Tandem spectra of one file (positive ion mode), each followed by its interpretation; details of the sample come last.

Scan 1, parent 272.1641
69.0707   3% C5H9+;
73.0293   6% C3H5O2+;
81.0343   5% C5H5O+;
107.0499   4% C7H7O+;
110.0608   14% C6H8NO+;
178.1236   8% C11H16NO+;
187.0759   5% C12H11O2+;
188.1071   5% C12H14NO+;
194.0815   3%;
202.1232   4% C13H16NO+;
204.1028   13% C12H14NO2+;
216.1028   49% C13H14NO2+;
226.0874   4%;
226.1254   3%;
226.2545   4%;
230.1191   9% C14H16NO2+;
244.0976   6%;
244.1333   6%;
244.1702   10% C16H22NO+;
254.0812   7%;
254.1057   10%;
272.1654   100% precursor
Identity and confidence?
The ion is C17H22NO2+. Elutes at 12.6 min.

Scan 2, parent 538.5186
57.0707   3% C4H9+;
60.0453   7% C2H6NO+;
67.0550   4% C5H7+;
71.0864   3% C5H11+;
81.0706   7% C6H9+;
83.0864   6% C6H11+;
84.0450   3% C4H6NO+;
95.0861   7% C7H11+;
97.1015   3% C7H13+;
109.1016   4% C8H13+;
142.0268   5%;
252.2684   2%;
264.2698   5% C18H34N+;
266.2834   4%;
270.2800   3% C17H36NO+;
284.2952   6% C18H38NO+;
294.2796   7% C19H36NO+;
308.2968   6% C20H38NO+;
312.2907   19% C19H38NO2+;
326.3065   18% C20H40NO2+;
520.5104   23% C34H66NO2+;
538.5210   100% precursor
Which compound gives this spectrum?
The ion is C34H68NO3+. Elutes at 12.6 min.

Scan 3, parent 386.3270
57.0707   6% C4H9+;
71.0864   5% C5H11+;
81.0705   7% C6H9+;
83.0500   11% C5H7O+;
83.0862   5% C6H11+;
95.0863   14% C7H11+;
97.0655   100% C6H9O+;
98.0689   32%;
109.0654   93% C7H9O+;
109.1017   7% C8H13+;
110.0688   32%;
112.0763   5%;
114.0920   14% C6H12NO+;
123.0808   9% C8H11O+;
130.0867   22% C6H12NO2+;
135.1174   5% C10H15+;
286.1281   12%;
330.1905   6%;
342.1899   17%;
350.3058   7% C22H40NO2+;
358.1842   9%;
368.3201   35%
Best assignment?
The ion is C22H44NO4+. Elutes at 12.6 min.

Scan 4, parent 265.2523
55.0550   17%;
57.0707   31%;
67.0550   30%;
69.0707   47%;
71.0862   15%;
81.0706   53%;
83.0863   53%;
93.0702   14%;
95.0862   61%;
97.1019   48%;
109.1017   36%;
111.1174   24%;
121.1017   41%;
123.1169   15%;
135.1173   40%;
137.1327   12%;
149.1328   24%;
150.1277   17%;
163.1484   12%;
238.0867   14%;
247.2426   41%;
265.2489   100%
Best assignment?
Unassigned. Elutes at 12.8 min.

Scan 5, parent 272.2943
57.0708   14% C4H9+;
62.0609   26% C2H8NO+;
69.0706   4% C5H9+;
71.0864   10% C5H11+;
85.1017   7% C6H13+;
95.0857   3% C7H11+;
107.0858   2%;
109.1017   3% C8H13+;
110.0600   3%;
149.1332   3%;
155.9747   3%;
198.0399   3%;
204.1016   3%;
216.1020   11%;
226.0872   4%;
230.1172   6%;
230.1400   3%;
244.0970   3%;
244.1344   6%;
244.1699   3%;
254.1026   9%;
272.2953   100% precursor
Identity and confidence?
Ion C17H38NO+, likely [M+H]+ of C17H37NO; structure open. Elutes at 12.7 min.

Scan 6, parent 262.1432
69.0705   3% C5H9+;
70.0658   4% C4H8N+;
81.0339   3% C5H5O+;
94.0293   18% C5H4NO+;
109.1014   3% C8H13+;
120.0811   3% C8H10N+;
121.0843   3%;
121.1012   3% C9H13+;
135.0444   5% C8H7O2+;
151.0757   12% C9H11O2+;
163.0757   10% C10H11O2+;
176.0708   3% C10H10NO2+;
180.0661   20% C9H10NO3+;
184.0759   3% C12H10NO+;
185.0445   3%;
202.0866   16% C12H12NO2+;
215.1186   8%;
216.1028   4% C13H14NO2+;
244.0965   11%;
244.2143   3%;
247.1210   3% C14H17NO3+•;
262.1439   100% precursor
What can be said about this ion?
The ion is C15H20NO3+. Elutes at 12.8 min.

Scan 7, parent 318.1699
60.0452   46% C2H6NO+;
81.0341   4%;
98.9848   3%;
109.0289   5% C6H5O2+;
135.1164   3%;
137.0975   3%;
147.0814   4%;
155.0489   3%;
155.9313   3%;
193.9500   3%;
197.0604   4%;
216.1026   14% C13H14NO2+;
244.1349   4% C15H18NO2+;
258.1127   5% C15H16NO3+;
272.1351   4%;
272.1653   100% C17H22NO2+;
273.1667   7%;
276.1667   4%;
282.2791   12%;
290.1156   3%;
300.2900   7%;
318.1734   10% precursor
What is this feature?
The ion is C18H24NO4+. Elutes at 12.6 min.

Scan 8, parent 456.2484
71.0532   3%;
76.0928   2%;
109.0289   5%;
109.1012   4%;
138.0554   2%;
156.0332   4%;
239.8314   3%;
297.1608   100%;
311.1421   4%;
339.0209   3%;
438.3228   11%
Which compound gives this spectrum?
Not annotated. Elutes at 12.6 min.

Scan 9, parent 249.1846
57.0706   11% C4H9+;
69.0705   14% C5H9+;
81.0708   21% C6H9+;
95.0860   17% C7H11+;
109.1013   14% C8H13+;
111.0445   16% C6H7O2+;
121.1016   16% C9H13+;
133.1013   10% C10H13+;
135.1169   11% C10H15+;
137.0602   100% C8H9O2+;
147.1174   18% C11H15+;
161.0969   19% C11H13O+;
161.1325   9% C12H17+;
175.1121   15% C12H15O+;
189.1275   12% C13H17O+;
203.1795   22% C15H23+;
226.0440   57%;
227.0187   20%;
227.0413   13%;
229.0014   23%;
231.1744   22% C16H23O+;
249.1866   28% precursor
What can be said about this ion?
The ion is C16H25O2+. Elutes at 12.6 min.

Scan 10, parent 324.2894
57.0707   13% C4H9+;
62.0610   28% C2H8NO+;
69.0707   10% C5H9+;
81.0705   21% C6H9+;
86.0971   13% C5H12N+;
95.0862   16% C7H11+;
109.0290   10% C6H5O2+;
109.1018   10% C8H13+;
111.0812   34% C7H11O+;
121.1016   9% C9H13+;
123.1172   16% C9H15+;
135.0809   100% C9H11O+;
202.1080   13%;
213.0672   9%;
215.0712   15%;
229.1345   30%;
288.2705   10% C20H34N+;
297.1592   10%;
306.1228   22%;
306.2805   60% C20H36NO+;
307.1019   15%;
324.2906   41% precursor
What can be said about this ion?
The ion is C20H38NO2+. Elutes at 12.6 min.

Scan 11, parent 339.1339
55.0548   8% C4H7+;
57.0342   9% C3H5O+;
57.0708   12% C4H9+;
67.0549   12% C5H7+;
69.0707   20% C5H9+;
81.0707   19% C6H9+;
83.0862   21% C6H11+;
95.0862   23% C7H11+;
97.1018   17% C7H13+;
109.1015   12% C8H13+;
121.1017   12% C9H13+;
123.1172   9%;
135.1167   10%;
138.0553   24% C7H8NO2+;
149.1329   8%;
180.1025   54% C10H14NO2+;
180.1394   12%;
194.1181   38%;
213.1035   23% C13H13N2O+;
321.0776   9%;
321.2572   9%;
339.1336   100% precursor
What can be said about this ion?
Best formula C19H18N2O4 as [M+H]+; not identified further. Elutes at 12.6 min.

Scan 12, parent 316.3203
57.0707   12% C4H9+;
71.0862   7% C5H11+;
73.0293   12% C3H5O2+;
81.0341   3%;
85.1020   4% C6H13+;
88.0764   12%;
98.9850   13%;
106.0869   26%;
109.0291   9%;
134.0817   4%;
137.0966   3%;
147.0810   9%;
162.0907   3%;
197.1327   4%;
207.0053   7%;
244.2644   17% C15H34NO+;
270.1129   3%;
270.2799   33% C17H36NO+;
275.1655   10%;
289.1902   5%;
298.2751   4%;
316.3228   100% precursor
Best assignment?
The ion is C19H42NO2+. Elutes at 12.6 min.

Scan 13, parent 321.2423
67.0548   4%;
69.0706   4% C5H9+;
81.0340   4%;
81.0708   8% C6H9+;
93.0706   4% C7H9+;
95.0861   8% C7H11+;
107.0858   5% C8H11+;
109.1018   6% C8H13+;
121.1015   5% C9H13+;
123.1176   9% C9H15+;
135.0808   6% C9H11O+;
135.1169   5% C10H15+;
137.0961   4% C9H13O+;
163.0758   100% C10H11O2+;
187.0393   5%;
248.1648   4%;
262.1228   28%;
276.1609   9%;
278.0578   4%;
279.0679   3%;
293.0888   6%;
303.2331   5% C20H31O2+
Which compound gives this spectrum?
The ion is C20H33O3+. Elutes at 12.7 min.

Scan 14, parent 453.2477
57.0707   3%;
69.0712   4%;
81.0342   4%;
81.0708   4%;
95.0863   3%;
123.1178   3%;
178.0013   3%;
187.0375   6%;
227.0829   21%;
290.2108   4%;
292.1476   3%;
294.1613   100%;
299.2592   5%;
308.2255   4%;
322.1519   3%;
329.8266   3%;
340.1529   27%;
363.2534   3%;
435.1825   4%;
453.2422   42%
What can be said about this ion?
Unassigned. Elutes at 12.6 min.

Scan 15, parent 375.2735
67.0551   14% C5H7+;
69.0707   10% C5H9+;
81.0706   29% C6H9+;
95.0863   32% C7H11+;
96.0451   9%;
107.0863   8% C8H11+;
109.1018   18% C8H13+;
121.1020   13% C9H13+;
123.1173   23% C9H15+;
135.1171   15% C10H15+;
137.1333   10% C10H17+;
161.1333   11% C12H17+;
194.1544   13%;
243.2116   14% C18H27+;
257.1737   10%;
258.1759   17%;
261.2222   40% C18H29O+;
262.1421   51%;
279.2324   100% C18H31O2+;
297.2437   10% C18H33O3+;
334.1748   13%;
335.1656   10%
What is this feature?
Ion C20H39O6+, likely [M+H]+ of C20H38O6; structure open. Elutes at 12.7 min.

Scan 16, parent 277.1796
67.0551   5% C5H7+;
69.0707   6% C5H9+;
81.0707   11% C6H9+;
83.0863   5% C6H11+;
93.0707   10% C7H9+;
95.0863   10% C7H11+;
107.0861   11% C8H11+;
109.1019   6% C8H13+;
111.0447   13% C6H7O2+;
115.9650   5%;
121.1017   12% C9H13+;
133.1015   6% C10H13+;
135.1175   14% C10H15+;
137.0602   100% C8H9O2+;
147.1171   8% C11H15+;
149.1329   9% C11H17+;
161.0965   7% C11H13O+;
161.1327   4% C12H17+;
163.1123   4% C11H15O+;
175.1123   5% C12H15O+;
203.1795   5% C15H23+;
231.1752   7% C16H23O+
Best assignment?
The ion is C17H25O3+. Elutes at 12.6 min.

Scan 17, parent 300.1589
57.0707   13% C4H9+;
60.0452   100% C2H6NO+;
67.0551   6% C5H7+;
69.0707   8% C5H9+;
71.0864   8% C5H11+;
81.0707   10% C6H9+;
83.0864   9% C6H11+;
95.0863   12% C7H11+;
97.1018   6% C7H13+;
109.1017   8% C8H13+;
120.0811   6% C8H10N+;
121.1021   7% C9H13+;
188.1074   29% C12H14NO+;
198.0917   8% C13H12NO+;
244.0975   14% C14H14NO3+;
254.1544   34% C17H20NO+;
264.2692   9%;
268.2640   9%;
269.2676   18%;
270.2799   24%;
282.2801   61%;
300.1611   13% precursor
Identity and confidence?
The ion is C18H22NO3+. Elutes at 12.7 min.

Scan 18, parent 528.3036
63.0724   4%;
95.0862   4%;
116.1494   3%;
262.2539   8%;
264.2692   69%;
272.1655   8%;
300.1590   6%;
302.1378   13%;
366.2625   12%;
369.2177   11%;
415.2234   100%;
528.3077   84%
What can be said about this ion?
Not annotated. Elutes at 12.6 min.

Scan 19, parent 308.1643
55.0550   2%;
69.0707   4% C5H9+;
81.0707   3% C6H9+;
93.0703   3% C7H9+;
95.0860   6% C7H11+;
96.0447   2%;
109.1019   3% C8H13+;
111.0810   21% C7H11O+;
112.0844   7%;
121.0654   65% C8H9O+;
149.0597   3%;
177.1036   4%;
188.1074   43% C12H14NO+;
206.1264   4%;
252.1026   5% C16H14NO2+;
255.0766   3%;
267.0674   4%;
280.0983   7%;
280.1322   4%;
290.1822   2%;
290.2155   3%;
308.1654   100% precursor
What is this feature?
The ion is C20H22NO2+. Elutes at 12.6 min.

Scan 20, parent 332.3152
56.0503   3%;
57.0707   4% C4H9+;
70.0658   2%;
71.0863   2%;
74.0608   100% C3H8NO+;
85.1017   2%;
88.0763   4% C4H10NO+;
95.0863   2%;
109.0289   3%;
109.1017   2%;
122.0817   3%;
269.1073   3%;
270.2798   2%;
284.2975   3%;
286.1835   3%;
296.2957   11% C19H38NO+;
314.2164   4%;
314.3058   26% C19H40NO2+;
332.3172   66% precursor
Which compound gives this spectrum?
Ion C19H42NO3+, likely [M+H]+ of C19H41NO3; structure open. Elutes at 12.7 min.
Structure candidates for C19H41NO3 [M+H]+, most likely first: 2-(methylamino)octadecane-1,3,4-triol, CCCCCCCCCCCCCCC(O)C(O)C(CO)NC (0.16); other (0.84)

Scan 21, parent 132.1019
69.0708   3%;
78.9999   12%;
79.0186   4%;
79.9974   7%;
86.0972   100% C5H12N+;
87.1004   2%;
88.0050   39%;
89.0027   20%;
97.0100   5%;
98.0079   3%;
100.0147   2%;
115.9647   5%;
117.9602   2%;
132.1019   4% precursor
Annotation?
Ion C6H14NO2+, likely [M+H]+ of C6H13NO2; structure open. Likely class: Carboxylic acids and derivatives. Elutes at 12.6 min.
Structure candidates for C6H13NO2 [M+H]+, most likely first: Leucine, CC(C)CC(N)C(=O)O (0.07); Isoleucine, CCC(C)C(N)C(=O)O (0.06); Norleucine, CCCCC(N)C(=O)O (0.04); other (0.83)

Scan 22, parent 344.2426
57.0707   8% C4H9+;
69.0709   7% C5H9+;
72.0816   12% C4H10N+;
76.0401   28% C2H6NO2+;
81.0706   9% C6H9+;
86.0972   27% C5H12N+;
87.1006   8%;
95.0864   7% C7H11+;
123.1178   9% C9H15+;
135.1179   6% C10H15+;
185.1371   7%;
205.1951   9% C15H25+;
223.2063   16% C15H27O+;
251.2003   7%;
269.2126   20% C16H29O3+;
280.2282   32% C17H30NO2+;
284.0939   7%;
287.2228   100% C16H31O4+;
299.1758   6%;
302.9778   13%;
316.2030   15%;
326.3058   9%
Identity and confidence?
Ion C18H34NO5+, likely [M+H]+ of C18H33NO5; structure open. Likely class: Carboxylic acids and derivatives. Elutes at 12.7 min.
Structure candidates for C18H33NO5 [M+H]+, most likely first: 16-(carboxymethylamino)-16-oxohexadecanoic acid, O=C(O)CCCCCCCCCCCCCCC(=O)NCC(=O)O (in silico) (0.10); other (0.90)

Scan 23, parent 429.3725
57.0707   15% C4H9+;
69.0705   5% C5H9+;
71.0863   14% C5H11+;
81.0703   7% C6H9+;
83.0861   5% C6H11+;
85.1018   9% C6H13+;
95.0862   10% C7H11+;
109.1017   7% C8H13+;
149.0962   7% C10H13O+;
163.1122   15% C11H15O+;
164.0836   6%;
165.0915   100% C10H13O2+;
175.1125   5% C12H15O+;
177.0915   12% C11H13O2+;
191.1076   12% C12H15O2+;
205.1232   14% C13H17O2+;
219.1382   9% C14H19O2+;
282.1100   8%;
316.1162   6%;
351.1624   15%;
411.1855   4%;
429.3777   15% precursor
Identity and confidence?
The ion is C29H49O2+. Elutes at 12.7 min.
Structure candidates, most likely first: Cc1c(C)c2c(c(C)c1O)C=CC(C)(CCCC(C)CCCC(C)CCCC(C)C)O2 as [M+H]+ (0.12); Tocopherylquinone, CC1=C(C)C(=O)C(CCC(C)(O)CCCC(C)CCCC(C)CCCC(C)C)=C(C)C1=O as [M+H-H2O]+ (0.09); Cc1c(C)c2c(c(C)c1O)CCC(C)(CCCC(C)CCCC(C)CCCC(C)(C)O)O2 as [M+H-H2O]+ (0.04); 13-hydroxy-alpha-tocopherol, Cc1c(C)c2c(c(C)c1O)CCC(C)(CCCC(C)CCCC(C)CCCC(C)CO)O2 as [M+H-H2O]+ (0.03); other (0.72)

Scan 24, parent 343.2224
57.0707   16% C4H9+;
69.0707   9% C5H9+;
72.0816   64% C4H10N+;
86.0973   100% C5H12N+;
118.0864   43% C5H12NO2+;
123.1176   12% C9H15+;
132.1022   42% C6H14NO2+;
147.0927   11% C9H11N2+;
163.0756   9% C10H11O2+;
170.0687   14% C7H10N2O3+•;
177.0535   9%;
184.1339   23% C10H18NO2+;
197.0594   10%;
198.0635   18% C8H10N2O4+•;
198.1493   22% C11H20NO2+;
231.1135   16%;
269.1293   11%;
272.0603   9%;
274.0744   12%;
284.0931   10%;
298.1493   10%;
325.1586   17%
What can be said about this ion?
Ion C17H31N2O5+, likely [M+H]+ of C17H30N2O5; structure open. Likely class: Carboxylic acids and derivatives. Elutes at 12.6 min.

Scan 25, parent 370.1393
57.0708   23% C4H9+;
69.0706   22% C5H9+;
71.0863   24% C5H11+;
81.0706   46% C6H9+;
83.0863   33% C6H11+;
95.0862   61% C7H11+;
97.1019   22% C7H13+;
109.1018   65% C8H13+;
121.1016   26% C9H13+;
123.1173   33% C9H15+;
133.1015   22% C10H13+;
135.1173   64% C10H15+;
147.1172   100% C11H15+;
149.1330   38%;
161.1329   81%;
175.1487   35%;
215.1799   30%;
243.2116   22%;
259.2432   21%;
306.1253   33% C18H16N3O2+;
324.1347   98% C18H18N3O3+;
352.1287   43%
Identity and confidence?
Ion C19H20N3O5+; neutral C19H19N3O5, RDBE 12; structure open. Elutes at 12.6 min.

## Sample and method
Source given for the study: cereal vinegar sediment (food)
MS platform: Q Exactive HF-X
Extract: 80% methanol
Method: positive mode, HSS T3, Q Exactive HF-X
Material: cereal vinegar sediment
Project: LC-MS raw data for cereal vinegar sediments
